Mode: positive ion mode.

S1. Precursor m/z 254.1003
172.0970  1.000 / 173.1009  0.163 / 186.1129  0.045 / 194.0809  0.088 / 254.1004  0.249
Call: Ion C10H17NNaO5+, likely [M+Na]+ of C10H17NO5; structure open. Class: Carboxylic acids and derivatives. Eluted at 674 s.
Candidates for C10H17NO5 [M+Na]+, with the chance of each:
- 0.42 2-[acetyl(2-acetyloxyethyl)amino]ethyl acetate, CC(=O)OCCN(CCOC(C)=O)C(C)=O
- 0.04 (2-acetamido-3-acetyloxybutyl) acetate, CC(=O)NC(COC(C)=O)C(C)OC(C)=O
- 0.03 CC(=O)OCC(COC(C)=O)N(C)C(C)=O (in silico)
- 0.51 something else
Annotated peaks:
- 172.0970 C8H14NO3+ (loss of C2H3NaO2)
- 186.1129 C9H16NO3+ (loss of CHNaO2)
- 194.0809 C10H12NO3+ (loss of H5NaO2)
- 254.1004 C10H17NNaO5+ (precursor)

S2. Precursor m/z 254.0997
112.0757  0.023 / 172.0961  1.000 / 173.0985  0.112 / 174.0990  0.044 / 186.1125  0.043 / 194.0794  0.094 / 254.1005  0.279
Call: Ion C10H17NNaO5+, likely [M+Na]+ of C10H17NO5; structure open. Class: Carboxylic acids and derivatives. Eluted at 704 s.
Candidates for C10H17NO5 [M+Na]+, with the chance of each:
- 0.42 2-[acetyl(2-acetyloxyethyl)amino]ethyl acetate, CC(=O)OCCN(CCOC(C)=O)C(C)=O
- 0.04 (2-acetamido-3-acetyloxybutyl) acetate, CC(=O)NC(COC(C)=O)C(C)OC(C)=O
- 0.03 CC(=O)OCC(COC(C)=O)N(C)C(C)=O (in silico)
- 0.51 something else
Annotated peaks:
- 172.0961 C8H14NO3+ (loss of C2H3NaO2)
- 186.1125 C9H16NO3+ (loss of CHNaO2)
- 194.0794 C8H13NNaO3+ (loss of C2H4O2)
- 254.1005 C10H17NNaO5+ (precursor)

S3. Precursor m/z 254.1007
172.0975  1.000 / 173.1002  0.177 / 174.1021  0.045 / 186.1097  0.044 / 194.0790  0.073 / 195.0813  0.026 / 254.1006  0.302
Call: Ion C10H17NNaO5+, likely [M+Na]+ of C10H17NO5; structure open. Class: Carboxylic acids and derivatives. Eluted at 737 s.
Candidates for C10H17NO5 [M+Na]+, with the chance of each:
- 0.42 2-[acetyl(2-acetyloxyethyl)amino]ethyl acetate, CC(=O)OCCN(CCOC(C)=O)C(C)=O
- 0.04 (2-acetamido-3-acetyloxybutyl) acetate, CC(=O)NC(COC(C)=O)C(C)OC(C)=O
- 0.03 CC(=O)OCC(COC(C)=O)N(C)C(C)=O (in silico)
- 0.51 something else
Annotated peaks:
- 172.0975 C8H14NO3+ (loss of C2H3NaO2)
- 194.0790 C8H13NNaO3+ (loss of C2H4O2)
- 254.1006 C10H17NNaO5+ (precursor)

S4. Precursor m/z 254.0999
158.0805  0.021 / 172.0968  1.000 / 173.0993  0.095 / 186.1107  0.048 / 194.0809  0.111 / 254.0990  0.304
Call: Ion C10H17NNaO5+, likely [M+Na]+ of C10H17NO5; structure open. Class: Carboxylic acids and derivatives. Eluted at 706 s.
Candidates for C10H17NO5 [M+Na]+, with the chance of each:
- 0.42 2-[acetyl(2-acetyloxyethyl)amino]ethyl acetate, CC(=O)OCCN(CCOC(C)=O)C(C)=O
- 0.04 (2-acetamido-3-acetyloxybutyl) acetate, CC(=O)NC(COC(C)=O)C(C)OC(C)=O
- 0.03 CC(=O)OCC(COC(C)=O)N(C)C(C)=O (in silico)
- 0.51 something else
Annotated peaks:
- 172.0968 C8H14NO3+ (loss of C2H3NaO2)
- 194.0809 C10H12NO3+ (loss of H5NaO2)
- 254.0990 C10H17NNaO5+ (precursor)

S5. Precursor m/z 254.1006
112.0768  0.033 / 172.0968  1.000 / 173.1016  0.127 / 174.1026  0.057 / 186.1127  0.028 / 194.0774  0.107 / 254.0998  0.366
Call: Ion C10H17NNaO5+, likely [M+Na]+ of C10H17NO5; structure open. Class: Carboxylic acids and derivatives. Eluted at 738 s.
Candidates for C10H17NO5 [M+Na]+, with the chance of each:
- 0.42 2-[acetyl(2-acetyloxyethyl)amino]ethyl acetate, CC(=O)OCCN(CCOC(C)=O)C(C)=O
- 0.04 (2-acetamido-3-acetyloxybutyl) acetate, CC(=O)NC(COC(C)=O)C(C)OC(C)=O
- 0.03 CC(=O)OCC(COC(C)=O)N(C)C(C)=O (in silico)
- 0.51 something else
Annotated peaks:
- 172.0968 C8H14NO3+ (loss of C2H3NaO2)
- 194.0774 C8H13NNaO3+ (loss of C2H4O2)
- 254.0998 C10H17NNaO5+ (precursor)

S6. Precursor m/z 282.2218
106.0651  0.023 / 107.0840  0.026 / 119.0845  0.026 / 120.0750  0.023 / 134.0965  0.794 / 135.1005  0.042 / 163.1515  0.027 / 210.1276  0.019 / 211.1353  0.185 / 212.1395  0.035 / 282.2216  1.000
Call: Ion C20H28N+, likely [M+H]+ of C20H27N; structure open. Class: Benzene and substituted derivatives. Eluted at 506 s.
Candidates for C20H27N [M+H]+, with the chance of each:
- 0.32 N-phenyl-4-(2,4,4-trimethylpentan-2-yl)aniline, CC(C)(C)CC(C)(C)c1ccc(Nc2ccccc2)cc1
- 0.04 DBDPA, CC(C)(C)c1ccc(Nc2ccc(C(C)(C)C)cc2)cc1
- 0.64 something else
Annotated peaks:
- 134.0965 C9H12N+
- 211.1353 C15H17N+•
- 282.2216 C20H28N+ (precursor)

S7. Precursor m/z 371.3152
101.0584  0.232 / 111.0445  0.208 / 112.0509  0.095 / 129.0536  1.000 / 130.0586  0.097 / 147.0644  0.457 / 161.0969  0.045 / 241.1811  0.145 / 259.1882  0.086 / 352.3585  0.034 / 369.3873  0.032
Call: Level 3: C22H42O4 | [M+H]+ | Di(2-ethylhexyl) adipate or isomer | CCCCC(CC)COC(=O)CCCCC(=O)OCC(CC)CCCC. Belongs to Lipids and lipid-like molecules / Fatty Acyls. Eluted at 595 s.
Annotated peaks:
- 111.0445 C6H7O2+
- 129.0536 C6H9O3+
- 147.0644 C6H11O4+
- 241.1811 C14H25O3+

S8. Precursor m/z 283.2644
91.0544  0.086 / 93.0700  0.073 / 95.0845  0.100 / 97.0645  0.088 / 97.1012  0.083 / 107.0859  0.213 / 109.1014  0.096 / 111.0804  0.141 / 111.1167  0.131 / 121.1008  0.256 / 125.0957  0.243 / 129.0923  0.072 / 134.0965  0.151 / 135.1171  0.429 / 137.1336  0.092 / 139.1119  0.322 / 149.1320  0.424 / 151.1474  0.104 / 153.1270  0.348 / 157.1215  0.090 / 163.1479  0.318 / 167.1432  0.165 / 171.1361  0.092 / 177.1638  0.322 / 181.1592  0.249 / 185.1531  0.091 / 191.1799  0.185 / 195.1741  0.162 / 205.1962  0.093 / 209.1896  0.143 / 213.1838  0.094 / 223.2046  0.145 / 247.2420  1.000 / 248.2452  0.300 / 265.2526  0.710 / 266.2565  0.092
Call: The ion is C18H35O2+. Eluted at 531 s.
Annotated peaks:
- 91.0544 C7H7+
- 93.0700 C7H9+
- 95.0845 C7H11+
- 97.0645 C6H9O+
- 97.1012 C7H13+
- 107.0859 C8H11+
- 109.1014 C8H13+
- 111.0804 C7H11O+
- 111.1167 C8H15+
- 121.1008 C9H13+
- 125.0957 C8H13O+
- 135.1171 C10H15+
- 139.1119 C9H15O+
- 149.1320 C11H17+
- 151.1474 C11H19+
- 153.1270 C10H17O+
- 157.1215 C9H17O2+
- 167.1432 C11H19O+
- 181.1592 C12H21O+
- 185.1531 C11H21O2+ (loss of C7H14)
- 195.1741 C13H23O+ (loss of C5H12O)
- 205.1962 C15H25+ (loss of C3H10O2)
- 209.1896 C14H25O+ (loss of C4H10O)
- 213.1838 C13H25O2+ (loss of C5H10)
- 223.2046 C15H27O+ (loss of C3H8O)
- 247.2420 C18H31+ (loss of 2 H2O)
- 265.2526 C18H33O+ (loss of H2O)

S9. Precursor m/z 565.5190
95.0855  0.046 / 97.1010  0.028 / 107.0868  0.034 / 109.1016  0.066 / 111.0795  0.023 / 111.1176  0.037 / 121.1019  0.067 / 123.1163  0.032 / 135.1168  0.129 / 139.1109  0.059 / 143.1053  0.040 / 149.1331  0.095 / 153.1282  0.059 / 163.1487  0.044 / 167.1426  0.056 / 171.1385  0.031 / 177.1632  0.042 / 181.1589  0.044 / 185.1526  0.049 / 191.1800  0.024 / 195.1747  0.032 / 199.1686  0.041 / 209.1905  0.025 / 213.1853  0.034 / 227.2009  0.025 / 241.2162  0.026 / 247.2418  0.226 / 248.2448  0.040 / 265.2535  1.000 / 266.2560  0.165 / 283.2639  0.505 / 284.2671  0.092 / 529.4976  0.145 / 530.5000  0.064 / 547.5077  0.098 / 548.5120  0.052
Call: The ion is C36H69O4+. Class: Fatty Acyls. Eluted at 532 s.
Annotated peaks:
- 95.0855 C7H11+
- 109.1016 C8H13+
- 121.1019 C9H13+
- 135.1168 C10H15+
- 139.1109 C9H15O+
- 149.1331 C11H17+
- 153.1282 C10H17O+
- 163.1487 C12H19+
- 167.1426 C11H19O+
- 177.1632 C13H21+
- 181.1589 C12H21O+
- 185.1526 C11H21O2+
- 199.1686 C12H23O2+
- 247.2418 C18H31+
- 265.2535 C18H33O+
- 283.2639 C18H35O2+
- 529.4976 C36H65O2+ (loss of 2 H2O)
- 547.5077 C36H67O3+ (loss of H2O)

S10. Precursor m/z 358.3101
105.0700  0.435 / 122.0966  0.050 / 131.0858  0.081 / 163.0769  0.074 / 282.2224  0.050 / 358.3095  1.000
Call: The ion is C24H40NO+. Class: Fatty Acyls. Eluted at 522 s.
Candidates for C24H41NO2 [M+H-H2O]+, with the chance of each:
- 0.24 9-hydroxy-N-(2-phenylethyl)hexadecanamide, CCCCCCCC(O)CCCCCCCC(=O)NCCc1ccccc1
- 0.03 CCCC(O)CCCCCCCCCCCC(=O)NCCc1ccccc1 (in silico)
- 0.03 O=C(CCCCCCCCCCCCCCCO)NCCc1ccccc1 (in silico)
- 0.70 something else
Annotated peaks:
- 105.0700 C8H9+
- 122.0966 C8H12N+
- 131.0858 C10H11+
- 358.3095 C24H40NO+ (precursor)

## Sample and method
Organism: Cyanobacteria
Instrument: maXis
Data set: Cyanobacteria Plate 32 33 34
MassIVE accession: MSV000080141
